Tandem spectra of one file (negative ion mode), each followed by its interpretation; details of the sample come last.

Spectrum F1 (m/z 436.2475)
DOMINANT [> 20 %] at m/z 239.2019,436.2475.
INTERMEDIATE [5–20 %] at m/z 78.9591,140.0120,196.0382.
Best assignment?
Level 3: LPE 15:1 | C20H40NO7P | [M-H]-. CE 27.5.
Peak formulas, by exact mass: 78.9591 = O3P- | 140.0120 = C2H7NO4P- | 196.0382 = C5H11NO5P- | 239.2019 = C15H27O2- | 436.2475 = C20H39NO7P- precursor

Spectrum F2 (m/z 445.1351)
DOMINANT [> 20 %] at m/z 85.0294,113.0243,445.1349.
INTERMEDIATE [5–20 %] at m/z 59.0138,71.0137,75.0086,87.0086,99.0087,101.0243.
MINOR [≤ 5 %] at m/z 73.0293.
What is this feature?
Ion formula C19H25O12-; adduct and structure open. Class: Organooxygen compounds. CE 27.5.
Peak formulas, by exact mass: 59.0138 = C2H3O2- | 71.0137 = C3H3O2- | 73.0293 = C3H5O2- | 75.0086 = C2H3O3- | 85.0294 = C4H5O2- | 87.0086 = C3H3O3- | 99.0087 = C4H3O3- | 101.0243 = C4H5O3- | 113.0243 = C5H5O3- | 445.1349 = C19H25O12- precursor

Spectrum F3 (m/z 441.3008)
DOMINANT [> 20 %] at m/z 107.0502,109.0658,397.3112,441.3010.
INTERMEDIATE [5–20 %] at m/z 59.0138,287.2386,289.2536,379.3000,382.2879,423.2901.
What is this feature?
Ion C28H41O4-, likely [M-H]- of C28H42O4; structure open. CE 27.5.
Peak formulas, by exact mass: 59.0138 = C2H3O2- | 107.0502 = C7H7O- | 109.0658 = C7H9O- | 287.2386 = C20H31O- | 289.2536 = C20H33O- | 379.3000 = C27H39O- | 382.2879 = C26H38O2-• | 397.3112 = C27H41O2- | 423.2901 = C28H39O3- | 441.3010 = C28H41O4- precursor

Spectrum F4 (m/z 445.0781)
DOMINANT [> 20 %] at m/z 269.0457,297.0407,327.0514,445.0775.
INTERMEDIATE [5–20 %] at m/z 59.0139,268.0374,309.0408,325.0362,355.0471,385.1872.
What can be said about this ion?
Ion C21H17O11-, likely [M-H]- of C21H18O11; structure open. CE 27.5.
Candidates for C21H18O11 [M-H]-, with the chance of each: 0.09 O=C(c1c(O)cc(O)c2c(=O)cc(-c3ccc(O)cc3)oc12)C1OC(O)C(O)C(O)C1O (in silico) | 0.03 O=C1C(O)C(CO)OC(c2c(O)cc(O)c3c(=O)cc(-c4ccc(O)c(O)c4)oc23)C1O | 0.03 O=C(c1c(O)cc2oc(-c3ccc(O)cc3)cc(=O)c2c1O)C1OC(O)C(O)C(O)C1O (in silico) | 0.85 something else
Peak formulas, by exact mass: 59.0139 = C2H3O2- | 268.0374 = C15H8O5-• | 269.0457 = C15H9O5- | 297.0407 = C16H9O6- | 309.0408 = C17H9O6- | 325.0362 = C17H9O7- | 327.0514 = C17H11O7- | 355.0471 = C18H11O8- | 445.0775 = C21H17O11- precursor

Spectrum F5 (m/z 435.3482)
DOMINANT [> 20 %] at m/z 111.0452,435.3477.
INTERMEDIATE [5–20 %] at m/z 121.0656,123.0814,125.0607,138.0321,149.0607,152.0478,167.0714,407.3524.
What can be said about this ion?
Ion C27H47O4-, likely [M-H]- of C27H48O4; structure open. CE 27.5.
Peak formulas, by exact mass: 111.0452 = C6H7O2- | 121.0656 = C8H9O- | 123.0814 = C8H11O- | 125.0607 = C7H9O2- | 138.0321 = C7H6O3-• | 149.0607 = C9H9O2- | 152.0478 = C8H8O3-• | 167.0714 = C9H11O3- | 407.3524 = C26H47O3- | 435.3477 = C27H47O4- precursor

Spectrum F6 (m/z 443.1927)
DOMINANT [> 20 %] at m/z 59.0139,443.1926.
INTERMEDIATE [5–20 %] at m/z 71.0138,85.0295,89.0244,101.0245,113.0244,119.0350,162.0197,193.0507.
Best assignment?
Ion C21H31O10-, likely [M-H]- of C21H32O10; structure open. Class: Prenol lipids. CE 27.5.
Candidates for C21H32O10 [M-H]-, with the chance of each: 0.16 dihydrophaseic acid 4-O-glucoside, CC(C=CC1(O)C2(C)COC1(C)CC(OC1OC(CO)C(O)C(O)C1O)C2)=CC(=O)O | 0.84 something else
Peak formulas, by exact mass: 59.0139 = C2H3O2- | 71.0138 = C3H3O2- | 85.0295 = C4H5O2- | 89.0244 = C3H5O3- | 101.0245 = C4H5O3- | 113.0244 = C5H5O3- | 119.0350 = C4H7O4- | 193.0507 = C10H9O4- | 443.1926 = C21H31O10- precursor

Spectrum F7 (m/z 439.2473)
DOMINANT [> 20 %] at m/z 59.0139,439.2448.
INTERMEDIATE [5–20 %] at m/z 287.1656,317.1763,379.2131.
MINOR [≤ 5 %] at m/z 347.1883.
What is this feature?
No confident match or formula. CE 27.5.

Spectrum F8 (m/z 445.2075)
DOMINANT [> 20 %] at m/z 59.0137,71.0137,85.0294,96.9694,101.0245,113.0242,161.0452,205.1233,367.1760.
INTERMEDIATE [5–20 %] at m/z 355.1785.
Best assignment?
Ion formula C21H33O10-; adduct and structure open. CE 27.5.
Peak formulas, by exact mass: 59.0137 = C2H3O2- | 71.0137 = C3H3O2- | 85.0294 = C4H5O2- | 101.0245 = C4H5O3- | 113.0242 = C5H5O3- | 161.0452 = C6H9O5- | 205.1233 = C13H17O2- | 367.1760 = C19H27O7-

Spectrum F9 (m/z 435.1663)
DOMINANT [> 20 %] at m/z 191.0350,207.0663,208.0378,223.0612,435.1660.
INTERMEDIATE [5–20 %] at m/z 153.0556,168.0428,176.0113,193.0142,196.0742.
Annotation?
Ion C22H27O9-, likely [M-H]- of C22H28O9; structure open. CE 27.5.
Candidates for C22H28O9 [M-H]-, with the chance of each: 0.10 COc1cc(C(=O)C(CO)Oc2c(OC)cc(CCCO)cc2OC)cc(OC)c1O (in silico) | 0.90 something else
Peak formulas, by exact mass: 153.0556 = C8H9O3- | 168.0428 = C8H8O4-• | 191.0350 = C10H7O4- | 193.0142 = C9H5O5- | 196.0742 = C10H12O4-• | 207.0663 = C11H11O4- | 208.0378 = C10H8O5-• | 223.0612 = C11H11O5- | 435.1660 = C22H27O9- precursor

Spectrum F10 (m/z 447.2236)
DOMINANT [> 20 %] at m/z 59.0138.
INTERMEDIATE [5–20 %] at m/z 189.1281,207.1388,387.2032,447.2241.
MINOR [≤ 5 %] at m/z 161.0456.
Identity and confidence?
Ion formula C21H35O10-; adduct and structure open. Class: Prenol lipids. CE 27.5.
Peak formulas, by exact mass: 59.0138 = C2H3O2- | 161.0456 = C6H9O5- | 189.1281 = C13H17O- | 207.1388 = C13H19O2- | 387.2032 = C19H31O8- | 447.2241 = C21H35O10- precursor

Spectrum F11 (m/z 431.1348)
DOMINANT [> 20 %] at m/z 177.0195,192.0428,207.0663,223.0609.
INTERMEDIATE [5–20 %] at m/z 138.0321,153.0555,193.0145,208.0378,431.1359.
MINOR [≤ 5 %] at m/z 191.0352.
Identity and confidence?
Tentative composition C22H23O9-. CE 27.5.
Peak formulas, by exact mass: 153.0555 = C8H9O3- | 177.0195 = C9H5O4- | 191.0352 = C10H7O4- | 192.0428 = C10H8O4-• | 193.0145 = C9H5O5- | 207.0663 = C11H11O4- | 208.0378 = C10H8O5-• | 223.0609 = C11H11O5- | 431.1359 = C22H23O9- precursor

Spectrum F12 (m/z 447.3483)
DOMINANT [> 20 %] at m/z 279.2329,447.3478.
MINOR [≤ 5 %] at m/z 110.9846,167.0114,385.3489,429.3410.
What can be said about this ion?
Ion formula C28H47O4-; adduct and structure open. CE 27.5.
Peak formulas, by exact mass: 279.2329 = C18H31O2- | 385.3489 = C27H45O- | 447.3478 = C28H47O4- precursor

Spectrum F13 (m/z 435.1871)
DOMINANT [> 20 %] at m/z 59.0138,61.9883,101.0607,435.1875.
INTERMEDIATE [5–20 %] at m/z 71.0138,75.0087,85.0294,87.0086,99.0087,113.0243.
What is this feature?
Ion formula C19H31O11-; adduct and structure open. CE 27.5.
Peak formulas, by exact mass: 59.0138 = C2H3O2- | 71.0138 = C3H3O2- | 75.0087 = C2H3O3- | 85.0294 = C4H5O2- | 87.0086 = C3H3O3- | 99.0087 = C4H3O3- | 101.0607 = C5H9O2- | 113.0243 = C5H5O3- | 435.1875 = C19H31O11- precursor

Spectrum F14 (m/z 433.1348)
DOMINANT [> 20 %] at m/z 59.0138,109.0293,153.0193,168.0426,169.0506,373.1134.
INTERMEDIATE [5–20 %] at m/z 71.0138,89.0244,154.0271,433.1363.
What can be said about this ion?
Ion formula C18H25O12-; adduct and structure open. CE 27.5.
Peak formulas, by exact mass: 59.0138 = C2H3O2- | 71.0138 = C3H3O2- | 89.0244 = C3H5O3- | 109.0293 = C6H5O2- | 153.0193 = C7H5O4- | 154.0271 = C7H6O4-• | 168.0426 = C8H8O4-• | 169.0506 = C8H9O4- | 373.1134 = C16H21O10- | 433.1363 = C18H25O12- precursor

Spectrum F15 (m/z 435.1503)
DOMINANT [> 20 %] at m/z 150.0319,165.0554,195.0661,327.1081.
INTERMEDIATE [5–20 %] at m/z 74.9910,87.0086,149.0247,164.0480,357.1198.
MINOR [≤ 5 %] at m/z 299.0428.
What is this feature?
Ion formula C18H27O12-; adduct and structure open. Class: Organooxygen compounds. CE 27.5.
Peak formulas, by exact mass: 87.0086 = C3H3O3- | 149.0247 = C8H5O3- | 150.0319 = C8H6O3-• | 164.0480 = C9H8O3-• | 165.0554 = C9H9O3- | 195.0661 = C10H11O4- | 327.1081 = C15H19O8- | 357.1198 = C16H21O9-

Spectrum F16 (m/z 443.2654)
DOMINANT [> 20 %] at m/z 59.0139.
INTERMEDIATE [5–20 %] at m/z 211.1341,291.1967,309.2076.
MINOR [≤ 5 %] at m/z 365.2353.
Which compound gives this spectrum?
Ion formula C23H39O8-; adduct and structure open. CE 27.5.
Peak formulas, by exact mass: 59.0139 = C2H3O2- | 211.1341 = C12H19O3- | 291.1967 = C18H27O3- | 309.2076 = C18H29O4- | 365.2353 = C21H33O5-

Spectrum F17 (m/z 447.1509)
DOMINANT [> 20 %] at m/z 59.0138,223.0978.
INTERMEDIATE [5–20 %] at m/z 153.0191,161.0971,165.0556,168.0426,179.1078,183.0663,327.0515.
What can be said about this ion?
Ion formula C19H27O12-; adduct and structure open. CE 27.5.
Peak formulas, by exact mass: 59.0138 = C2H3O2- | 153.0191 = C7H5O4- | 161.0971 = C11H13O- | 165.0556 = C9H9O3- | 168.0426 = C8H8O4-• | 179.1078 = C11H15O2- | 183.0663 = C9H11O4- | 223.0978 = C12H15O4-

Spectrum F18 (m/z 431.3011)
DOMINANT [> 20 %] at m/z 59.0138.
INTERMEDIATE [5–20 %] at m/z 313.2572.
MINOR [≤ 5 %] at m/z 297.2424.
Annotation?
Ion formula C23H43O7-; adduct and structure open. CE 27.5.
Peak formulas, by exact mass: 59.0138 = C2H3O2-

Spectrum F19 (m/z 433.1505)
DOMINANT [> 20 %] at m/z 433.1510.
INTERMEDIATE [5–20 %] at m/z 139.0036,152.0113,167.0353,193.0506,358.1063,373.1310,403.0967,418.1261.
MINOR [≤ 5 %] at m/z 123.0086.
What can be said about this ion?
Ion formula C22H25O9-; adduct and structure open. CE 27.5.
Peak formulas, by exact mass: 152.0113 = C7H4O4-• | 167.0353 = C8H7O4- | 193.0506 = C10H9O4- | 358.1063 = C19H18O7-• | 373.1310 = C20H21O7- | 418.1261 = C21H22O9-• | 433.1510 = C22H25O9- precursor

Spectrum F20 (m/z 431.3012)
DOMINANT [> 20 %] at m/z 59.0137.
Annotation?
Ion formula C23H43O7-; adduct and structure open. CE 27.5.
Peak formulas, by exact mass: 59.0137 = C2H3O2-

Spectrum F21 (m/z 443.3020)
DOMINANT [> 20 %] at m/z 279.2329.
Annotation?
Ion C24H43O7-, likely [M-H]- of C24H44O7; structure open. Class: Fatty Acyls. CE 27.5.
Peak formulas, by exact mass: 279.2329 = C18H31O2-

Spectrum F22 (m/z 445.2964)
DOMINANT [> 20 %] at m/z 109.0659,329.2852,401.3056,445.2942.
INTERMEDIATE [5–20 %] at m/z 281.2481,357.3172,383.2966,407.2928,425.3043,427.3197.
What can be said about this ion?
Ion C27H41O5-, likely [M-H]- of C27H42O5; structure open. CE 27.5.
Candidates for C27H42O5 [M-H]-, with the chance of each: 0.31 CC(C)CCCC(C)C1CCC2C(C(=O)O)C(C3(C)CCC(=O)C=C3C(=O)O)CCC12C | 0.69 something else
Peak formulas, by exact mass: 109.0659 = C7H9O- | 281.2481 = C18H33O2- | 329.2852 = C23H37O- | 357.3172 = C25H41O- | 383.2966 = C26H39O2- | 401.3056 = C26H41O3- | 445.2942 = C27H41O5- precursor

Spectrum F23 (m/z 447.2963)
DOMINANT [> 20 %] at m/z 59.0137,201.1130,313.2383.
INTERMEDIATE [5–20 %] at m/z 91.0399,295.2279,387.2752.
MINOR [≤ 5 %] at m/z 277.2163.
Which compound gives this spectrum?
Ion formula C23H43O8-; adduct and structure open. Class: Fatty Acyls. CE 27.5.
Peak formulas, by exact mass: 59.0137 = C2H3O2- | 91.0399 = C3H7O3- | 201.1130 = C10H17O4- | 295.2279 = C18H31O3- | 313.2383 = C18H33O4- | 387.2752 = C21H39O6-

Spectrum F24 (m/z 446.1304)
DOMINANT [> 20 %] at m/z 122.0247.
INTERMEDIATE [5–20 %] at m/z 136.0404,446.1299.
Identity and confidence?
Ion C18H24NO12-, likely [M-H]- of C18H25NO12; structure open. CE 27.5.
Peak formulas, by exact mass: 122.0247 = C6H4NO2- | 136.0404 = C7H6NO2- | 446.1299 = C18H24NO12- precursor

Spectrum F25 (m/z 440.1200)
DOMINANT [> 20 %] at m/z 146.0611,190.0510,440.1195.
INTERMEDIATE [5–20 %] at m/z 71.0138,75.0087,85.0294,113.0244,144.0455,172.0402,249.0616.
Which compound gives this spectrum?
Ion formula C19H22NO11-; adduct and structure open. CE 27.5.
Peak formulas, by exact mass: 71.0138 = C3H3O2- | 75.0087 = C2H3O3- | 85.0294 = C4H5O2- | 113.0244 = C5H5O3- | 144.0455 = C9H6NO- | 146.0611 = C9H8NO- | 172.0402 = C10H6NO2- | 190.0510 = C10H8NO3- | 249.0616 = C9H13O8- | 440.1195 = C19H22NO11- precursor

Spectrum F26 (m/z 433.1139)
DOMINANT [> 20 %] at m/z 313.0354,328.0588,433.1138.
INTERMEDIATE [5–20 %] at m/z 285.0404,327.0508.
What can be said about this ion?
Ion C21H21O10-, likely [M-H]- of C21H22O10; structure open. CE 27.5.
Candidates for C21H22O10 [M-H]-, with the chance of each: 0.26 COC(=O)c1cc(O)cc2oc3c(OC)c(C(CO)C(O)CO)cc(OC)c3c(=O)c12 | 0.74 something else
Peak formulas, by exact mass: 285.0404 = C15H9O6- | 313.0354 = C16H9O7- | 327.0508 = C17H11O7- | 328.0588 = C17H12O7-• | 433.1138 = C21H21O10- precursor

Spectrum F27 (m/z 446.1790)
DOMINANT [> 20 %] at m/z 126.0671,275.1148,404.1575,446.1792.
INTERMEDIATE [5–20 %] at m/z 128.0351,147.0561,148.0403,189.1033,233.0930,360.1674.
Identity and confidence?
Ion C19H24N7O6-, likely [M-H]- of C19H25N7O6; structure open. CE 27.5.
Candidates for C19H25N7O6 [M-H]-, with the chance of each: 0.37 NC1=NC2NCC(CNc3ccc(C(=O)NC(CCC(=O)O)C(=O)O)cc3)NC2C(=O)N1 | 0.63 something else
Peak formulas, by exact mass: 126.0671 = C5H8N3O- | 128.0351 = C5H6NO3- | 147.0561 = C8H7N2O- | 148.0403 = C8H6NO2- | 189.1033 = C11H13N2O- | 233.0930 = C12H13N2O3- | 275.1148 = C13H15N4O3- | 360.1674 = C17H22N5O4- | 404.1575 = C18H22N5O6- | 446.1792 = C19H24N7O6- precursor

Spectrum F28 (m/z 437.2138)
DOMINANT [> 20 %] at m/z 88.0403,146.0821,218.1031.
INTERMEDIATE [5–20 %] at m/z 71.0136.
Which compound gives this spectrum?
Ion formula C18H33N2O10-; adduct and structure open. Class: Organooxygen compounds. CE 27.5.
Peak formulas, by exact mass: 71.0136 = C3H3O2- | 88.0403 = C3H6NO2- | 146.0821 = C6H12NO3- | 218.1031 = C9H16NO5-

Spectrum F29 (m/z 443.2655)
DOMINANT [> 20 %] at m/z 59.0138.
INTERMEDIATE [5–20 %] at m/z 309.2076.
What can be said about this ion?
Ion formula C23H39O8-; adduct and structure open. CE 27.5.
Peak formulas, by exact mass: 59.0138 = C2H3O2- | 309.2076 = C18H29O4-

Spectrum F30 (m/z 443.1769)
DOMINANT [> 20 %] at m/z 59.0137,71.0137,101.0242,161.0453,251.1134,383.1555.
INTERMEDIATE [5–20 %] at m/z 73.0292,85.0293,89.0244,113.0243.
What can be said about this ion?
Ion C17H31O13-, likely [M+CH3COO]- of C15H28O11; structure open. CE 27.5.
Peak formulas, by exact mass: 59.0137 = C2H3O2- | 71.0137 = C3H3O2- | 73.0292 = C3H5O2- | 85.0293 = C4H5O2- | 89.0244 = C3H5O3- | 101.0242 = C4H5O3- | 113.0243 = C5H5O3- | 161.0453 = C6H9O5- | 251.1134 = C10H19O7- | 383.1555 = C15H27O11-

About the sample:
Organism listed for the study: Oryza sativa
Instrument: Q Exactive
Title: Reference metabolome of Oryza sativa, several tissues, redundant spectra removed
